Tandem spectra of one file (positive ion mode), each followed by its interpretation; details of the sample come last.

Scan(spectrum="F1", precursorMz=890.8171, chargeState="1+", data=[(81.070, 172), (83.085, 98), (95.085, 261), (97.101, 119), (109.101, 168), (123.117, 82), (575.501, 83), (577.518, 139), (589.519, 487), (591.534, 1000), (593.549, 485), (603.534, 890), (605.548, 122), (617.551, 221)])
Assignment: triacylglycerol; TG 53:2; C56H104O6; [M+NH4]+. It comes off at 2660 s.
Peak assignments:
- 81.070 C6H9+
- 83.085 C6H11+
- 95.085 C7H11+
- 97.101 C7H13+
- 109.101 C8H13+
- 123.117 C9H15+
- 575.501 C37H67O4+
- 577.518 C37H69O4+
- 589.519 C38H69O4+
- 591.534 C38H71O4+
- 593.549 C38H73O4+
- 603.534 C39H71O4+
- 605.548 C39H73O4+

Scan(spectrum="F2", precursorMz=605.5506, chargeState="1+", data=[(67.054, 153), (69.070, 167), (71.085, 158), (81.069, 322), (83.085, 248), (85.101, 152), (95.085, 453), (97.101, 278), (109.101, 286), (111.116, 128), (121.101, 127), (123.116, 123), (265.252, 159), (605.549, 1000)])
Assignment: Composition C39H73O4+; not identified further. Class: Glycerolipids. (p = 0.99). It comes off at 2681 s.
Peak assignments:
- 67.054 C5H7+
- 69.070 C5H9+
- 71.085 C5H11+
- 81.069 C6H9+
- 83.085 C6H11+
- 85.101 C6H13+
- 95.085 C7H11+
- 97.101 C7H13+
- 109.101 C8H13+
- 111.116 C8H15+
- 121.101 C9H13+
- 123.116 C9H15+
- 265.252 C18H33O+
- 605.549 C39H73O4+ (precursor)

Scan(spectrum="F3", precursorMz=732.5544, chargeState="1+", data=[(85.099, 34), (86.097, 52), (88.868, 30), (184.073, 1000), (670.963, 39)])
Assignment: phosphatidylcholine; PC 32:1; C40H78NO8P; [M+H]+. It comes off at 3304 s.
Peak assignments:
- 86.097 C5H12N+
- 184.073 C5H15NO4P+

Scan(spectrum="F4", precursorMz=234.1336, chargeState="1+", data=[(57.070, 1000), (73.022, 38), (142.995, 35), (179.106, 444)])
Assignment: Composition C10H20NO5+; not identified further. (p = 0.96). It comes off at 3570 s.
Peak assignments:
- 57.070 C4H9+

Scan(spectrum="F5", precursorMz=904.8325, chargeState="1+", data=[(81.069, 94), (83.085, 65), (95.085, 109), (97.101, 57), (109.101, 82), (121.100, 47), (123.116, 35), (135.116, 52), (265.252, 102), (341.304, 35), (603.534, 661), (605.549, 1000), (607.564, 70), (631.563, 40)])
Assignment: Lipid: TG 54:2 (C57H106O6, [M+NH4]+). It comes off at 2702 s.
Peak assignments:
- 81.069 C6H9+
- 83.085 C6H11+
- 95.085 C7H11+
- 97.101 C7H13+
- 109.101 C8H13+
- 121.100 C9H13+
- 135.116 C10H15+
- 265.252 C18H33O+
- 603.534 C39H71O4+
- 605.549 C39H73O4+
- 607.564 C39H75O4+

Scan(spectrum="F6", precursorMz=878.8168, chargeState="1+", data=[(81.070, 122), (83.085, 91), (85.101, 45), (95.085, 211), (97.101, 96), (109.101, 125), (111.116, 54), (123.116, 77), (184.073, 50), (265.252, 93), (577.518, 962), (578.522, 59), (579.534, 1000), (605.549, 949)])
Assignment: triacylglycerol; TG 52:1; C55H104O6; [M+NH4]+. It comes off at 2698 s.
Peak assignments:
- 81.070 C6H9+
- 83.085 C6H11+
- 85.101 C6H13+
- 95.085 C7H11+
- 97.101 C7H13+
- 109.101 C8H13+
- 111.116 C8H15+
- 123.116 C9H15+
- 265.252 C18H33O+
- 577.518 C37H69O4+
- 579.534 C37H71O4+
- 605.549 C39H73O4+

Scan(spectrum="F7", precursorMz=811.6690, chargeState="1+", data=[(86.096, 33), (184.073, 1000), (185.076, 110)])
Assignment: Lipid: SM 42:3;O2 (C47H91N2O6P, [M+H]+). It comes off at 3077 s.
Peak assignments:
- 184.073 C5H15NO4P+

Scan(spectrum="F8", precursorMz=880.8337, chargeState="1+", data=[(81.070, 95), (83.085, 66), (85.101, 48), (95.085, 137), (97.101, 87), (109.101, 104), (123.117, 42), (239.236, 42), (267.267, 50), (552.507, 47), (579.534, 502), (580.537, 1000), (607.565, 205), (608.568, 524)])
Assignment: triacylglycerol; TG 52:0; C55H106O6; [M+NH4]+. It comes off at 2755 s.
Peak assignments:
- 81.070 C6H9+
- 83.085 C6H11+
- 85.101 C6H13+
- 95.085 C7H11+
- 97.101 C7H13+
- 109.101 C8H13+
- 123.117 C9H15+
- 239.236 C16H31O+
- 267.267 C18H35O+
- 579.534 C37H71O4+
- 607.565 C39H75O4+

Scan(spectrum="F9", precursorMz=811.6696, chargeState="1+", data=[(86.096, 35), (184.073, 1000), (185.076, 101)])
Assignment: Level 3: SM 42:3;O2 | C47H91N2O6P | [M+H]+. It comes off at 3101 s.
Peak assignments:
- 184.073 C5H15NO4P+

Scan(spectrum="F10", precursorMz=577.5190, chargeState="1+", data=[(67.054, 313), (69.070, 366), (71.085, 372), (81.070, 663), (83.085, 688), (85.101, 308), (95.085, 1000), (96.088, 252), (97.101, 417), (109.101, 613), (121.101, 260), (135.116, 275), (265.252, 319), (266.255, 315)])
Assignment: Ion C37H69O4+, likely [M+H-H2O]+ of C37H70O5; structure open. Class: Glycerolipids. (p = 0.93). It comes off at 2687 s.
Peak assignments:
- 67.054 C5H7+
- 69.070 C5H9+
- 71.085 C5H11+
- 81.070 C6H9+
- 83.085 C6H11+
- 85.101 C6H13+
- 95.085 C7H11+
- 97.101 C7H13+
- 109.101 C8H13+
- 121.101 C9H13+
- 135.116 C10H15+
- 265.252 C18H33O+

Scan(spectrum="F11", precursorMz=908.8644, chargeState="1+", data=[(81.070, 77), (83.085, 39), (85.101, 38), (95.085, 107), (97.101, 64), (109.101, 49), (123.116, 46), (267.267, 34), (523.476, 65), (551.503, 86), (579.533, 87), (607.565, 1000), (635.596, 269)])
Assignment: [M+NH4]+ of TG 54:0, C57H110O6 (rule-based lipid annotation). It comes off at 2816 s.
Peak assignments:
- 81.070 C6H9+
- 95.085 C7H11+
- 97.101 C7H13+
- 109.101 C8H13+
- 123.116 C9H15+
- 551.503 C35H67O4+
- 579.533 C37H71O4+
- 607.565 C39H75O4+
- 635.596 C41H79O4+

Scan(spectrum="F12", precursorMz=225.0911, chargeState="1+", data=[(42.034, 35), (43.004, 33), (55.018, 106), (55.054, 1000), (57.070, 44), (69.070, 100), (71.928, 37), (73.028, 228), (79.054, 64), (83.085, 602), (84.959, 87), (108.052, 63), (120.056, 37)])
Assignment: Formula only (level 4): ion C15H13O2+; adduct uncertain. It comes off at 3458 s.
Peak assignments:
- 55.018 C3H3O+
- 55.054 C4H7+
- 73.028 C3H5O2+
- 79.054 C6H7+

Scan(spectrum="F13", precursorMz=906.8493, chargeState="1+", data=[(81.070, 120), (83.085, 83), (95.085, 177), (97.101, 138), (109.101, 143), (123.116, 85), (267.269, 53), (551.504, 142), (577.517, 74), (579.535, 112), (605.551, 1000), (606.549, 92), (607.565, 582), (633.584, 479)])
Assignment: Level 3: TG 54:1 | C57H108O6 | [M+NH4]+. It comes off at 2748 s.
Peak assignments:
- 81.070 C6H9+
- 83.085 C6H11+
- 95.085 C7H11+
- 97.101 C7H13+
- 109.101 C8H13+
- 123.116 C9H15+
- 577.517 C37H69O4+
- 579.535 C37H71O4+
- 605.551 C39H73O4+
- 607.565 C39H75O4+

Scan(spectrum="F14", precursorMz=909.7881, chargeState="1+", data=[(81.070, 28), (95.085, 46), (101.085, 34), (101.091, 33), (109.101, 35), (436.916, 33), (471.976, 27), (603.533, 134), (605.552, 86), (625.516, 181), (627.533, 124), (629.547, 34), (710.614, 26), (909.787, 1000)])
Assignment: Ion C57H106NaO6+, likely [M+Na]+ of C57H106O6; structure open. (p = 0.90). It comes off at 2695 s.
Peak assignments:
- 81.070 C6H9+
- 95.085 C7H11+
- 109.101 C8H13+
- 603.533 C39H71O4+
- 625.516 C39H70NaO4+
- 627.533 C41H71O4+
- 710.614 C45H83NaO4+•
- 909.787 C57H106NaO6+ (precursor)

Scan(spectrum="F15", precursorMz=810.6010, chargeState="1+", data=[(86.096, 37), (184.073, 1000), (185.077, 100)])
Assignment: Lipid: PC 38:4 (C46H84NO8P, [M+H]+). It comes off at 2962 s.
Peak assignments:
- 184.073 C5H15NO4P+

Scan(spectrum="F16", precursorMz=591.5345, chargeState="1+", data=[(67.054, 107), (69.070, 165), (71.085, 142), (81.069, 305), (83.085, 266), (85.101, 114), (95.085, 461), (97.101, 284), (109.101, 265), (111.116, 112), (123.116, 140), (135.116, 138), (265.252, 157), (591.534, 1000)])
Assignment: Composition C38H71O4+; not identified further. Class: Glycerolipids. (p = 1.00). It comes off at 2651 s.
Peak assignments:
- 67.054 C5H7+
- 69.070 C5H9+
- 71.085 C5H11+
- 81.069 C6H9+
- 83.085 C6H11+
- 85.101 C6H13+
- 95.085 C7H11+
- 97.101 C7H13+
- 109.101 C8H13+
- 111.116 C8H15+
- 123.116 C9H15+
- 135.116 C10H15+
- 265.252 C18H33O+
- 591.534 C38H71O4+ (precursor)

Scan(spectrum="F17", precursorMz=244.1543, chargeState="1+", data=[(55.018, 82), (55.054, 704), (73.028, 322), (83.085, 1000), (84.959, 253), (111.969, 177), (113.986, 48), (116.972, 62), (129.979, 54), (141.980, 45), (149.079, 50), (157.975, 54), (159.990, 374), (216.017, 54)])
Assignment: Composition C12H22NO4+; not identified further. Another ion of the same compound would help confirm this. (p = 0.97). It comes off at 3533 s.
Peak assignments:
- 55.018 C3H3O+
- 55.054 C4H7+
- 73.028 C3H5O2+
- 83.085 C6H11+

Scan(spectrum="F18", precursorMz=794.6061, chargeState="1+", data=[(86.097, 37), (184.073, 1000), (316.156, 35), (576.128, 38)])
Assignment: Ion C46H85NO7P+, likely [M+H]+ of C46H84NO7P; structure open. Class: Glycerophospholipids. (p = 0.91). It comes off at 2766 s.
Peak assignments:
- 184.073 C5H15NO4P+

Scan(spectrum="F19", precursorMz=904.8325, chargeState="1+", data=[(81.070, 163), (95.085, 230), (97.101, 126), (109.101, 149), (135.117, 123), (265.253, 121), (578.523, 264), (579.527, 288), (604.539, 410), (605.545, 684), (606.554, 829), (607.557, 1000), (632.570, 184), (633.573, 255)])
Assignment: Level 3: TG 54:2 | C57H106O6 | [M+NH4]+. It comes off at 2678 s.
Peak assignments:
- 81.070 C6H9+
- 95.085 C7H11+
- 97.101 C7H13+
- 109.101 C8H13+
- 135.117 C10H15+
- 265.253 C18H33O+
- 604.539 C39H72O4+•
- 632.570 C41H76O4+•

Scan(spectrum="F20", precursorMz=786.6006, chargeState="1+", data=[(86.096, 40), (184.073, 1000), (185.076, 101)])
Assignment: phosphatidylcholine; PC 36:2; C44H84NO8P; [M+H]+. It comes off at 2960 s.
Peak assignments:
- 86.096 C5H12N+
- 184.073 C5H15NO4P+

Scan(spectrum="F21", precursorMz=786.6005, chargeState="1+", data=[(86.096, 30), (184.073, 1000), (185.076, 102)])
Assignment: [M+H]+ of PC 36:2, C44H84NO8P (rule-based lipid annotation). Sum composition; the individual chains are not resolved. It comes off at 2883 s.
Peak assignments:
- 184.073 C5H15NO4P+

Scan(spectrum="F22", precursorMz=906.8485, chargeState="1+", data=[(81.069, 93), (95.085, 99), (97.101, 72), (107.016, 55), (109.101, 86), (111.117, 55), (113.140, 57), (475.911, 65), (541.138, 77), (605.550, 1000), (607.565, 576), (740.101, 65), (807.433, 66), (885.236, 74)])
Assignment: Lipid: TG 54:1 (C57H108O6, [M+NH4]+). Sum composition; the individual chains are not resolved. It comes off at 2769 s.
Peak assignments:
- 81.069 C6H9+
- 95.085 C7H11+
- 97.101 C7H13+
- 109.101 C8H13+
- 111.117 C8H15+
- 605.550 C39H73O4+
- 607.565 C39H75O4+

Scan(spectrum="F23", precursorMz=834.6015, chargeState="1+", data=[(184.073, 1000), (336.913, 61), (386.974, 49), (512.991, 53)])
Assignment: Ion C48H85NO8P+, likely [M+H]+ of C48H84NO8P; structure open. (p = 0.93). It comes off at 3193 s.
Peak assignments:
- 184.073 C5H15NO4P+

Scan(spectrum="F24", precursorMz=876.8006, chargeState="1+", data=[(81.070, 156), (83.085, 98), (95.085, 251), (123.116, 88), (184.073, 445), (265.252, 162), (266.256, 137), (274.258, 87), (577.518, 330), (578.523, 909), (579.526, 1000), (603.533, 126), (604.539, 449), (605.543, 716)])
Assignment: Lipid: TG 52:2 (C55H102O6, [M+NH4]+). Sum composition; the individual chains are not resolved. It comes off at 2650 s.
Peak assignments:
- 81.070 C6H9+
- 83.085 C6H11+
- 95.085 C7H11+
- 123.116 C9H15+
- 265.252 C18H33O+
- 577.518 C37H69O4+
- 603.533 C39H71O4+
- 604.539 C39H72O4+•

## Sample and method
Organism: Homo sapiens
Mass spectrometer: Orbitrap Eclipse
Preparation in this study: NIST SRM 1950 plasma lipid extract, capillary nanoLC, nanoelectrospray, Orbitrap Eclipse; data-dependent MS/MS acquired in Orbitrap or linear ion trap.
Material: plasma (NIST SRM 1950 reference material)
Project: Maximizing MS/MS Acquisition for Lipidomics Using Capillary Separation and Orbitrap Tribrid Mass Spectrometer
